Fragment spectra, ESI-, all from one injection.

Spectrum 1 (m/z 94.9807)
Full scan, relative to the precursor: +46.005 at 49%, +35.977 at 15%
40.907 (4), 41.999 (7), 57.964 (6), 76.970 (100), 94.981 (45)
Ion formula CH3O3S-; adduct and structure open. Observed at 17.1 min. Energy setting: 77.
Possible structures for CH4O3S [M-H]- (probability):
Methanesulfonic acid, CS(=O)(=O)O: 0.28
C=S(=O)(O)O: 0.04
none of these: 0.68

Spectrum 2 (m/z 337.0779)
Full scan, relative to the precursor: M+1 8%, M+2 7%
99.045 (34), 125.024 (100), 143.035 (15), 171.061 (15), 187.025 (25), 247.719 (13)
Assigned ions: 125.024 C6H5O3-, 99.045 C5H7O2-. Ion C12H17O11-, likely [M-H]- of C12H18O11; structure open. Observed at 14.0 min. Energy setting: 77.
Possible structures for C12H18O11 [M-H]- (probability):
O=C(O)CC(CC(=O)O)(CC(=O)O)OC1OCC(O)C(O)C1O (in silico): 0.15
none of these: 0.85

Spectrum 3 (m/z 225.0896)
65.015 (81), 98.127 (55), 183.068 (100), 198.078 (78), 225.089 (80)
Peaks explained: 198.078 C10H8N5-, 183.068 C10H7N4-, 65.015 C3HN2-. Ion C11H9N6-, likely [M-H]- of C11H10N6; structure open. Observed at 19.6 min. Energy setting: 77.

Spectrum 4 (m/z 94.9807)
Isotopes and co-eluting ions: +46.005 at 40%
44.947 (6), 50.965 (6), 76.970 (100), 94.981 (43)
Ion formula CH3O3S-; adduct and structure open. Observed at 17.7 min. Energy setting: 77.
Possible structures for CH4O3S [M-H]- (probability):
Methanesulfonic acid, CS(=O)(=O)O: 0.28
C=S(=O)(O)O: 0.04
none of these: 0.68

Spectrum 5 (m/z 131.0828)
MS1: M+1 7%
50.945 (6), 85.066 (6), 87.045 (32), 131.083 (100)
Ion C5H11N2O2-, likely [M-H]- of C5H12N2O2; structure open. Observed at 14.3 min. Energy setting: 77.

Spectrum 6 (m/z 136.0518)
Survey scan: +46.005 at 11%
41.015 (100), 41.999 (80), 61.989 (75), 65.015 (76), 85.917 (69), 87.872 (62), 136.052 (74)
Assigned ions: 65.015 C3HN2-, 41.999 CNO-. Ion formula C6H6N3O-; adduct and structure open. Observed at 19.9 min. Energy setting: 77.

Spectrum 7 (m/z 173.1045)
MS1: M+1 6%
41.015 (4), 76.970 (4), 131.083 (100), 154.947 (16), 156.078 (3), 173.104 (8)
Ion formula C6H13N4O2-; adduct and structure open. Observed at 14.2 min. Energy setting: 77.

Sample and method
Organism or sample type: Escherichia coli
Instrument: Thermo Orbitrap Exploris 240
Preparation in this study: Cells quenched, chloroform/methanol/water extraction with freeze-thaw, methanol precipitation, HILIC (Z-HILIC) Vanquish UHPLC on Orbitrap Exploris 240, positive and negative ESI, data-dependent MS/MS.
Dose: 4x MIC
Material: bacterial cell pellet
Strain: clinical isolate
Time: 2 h
Data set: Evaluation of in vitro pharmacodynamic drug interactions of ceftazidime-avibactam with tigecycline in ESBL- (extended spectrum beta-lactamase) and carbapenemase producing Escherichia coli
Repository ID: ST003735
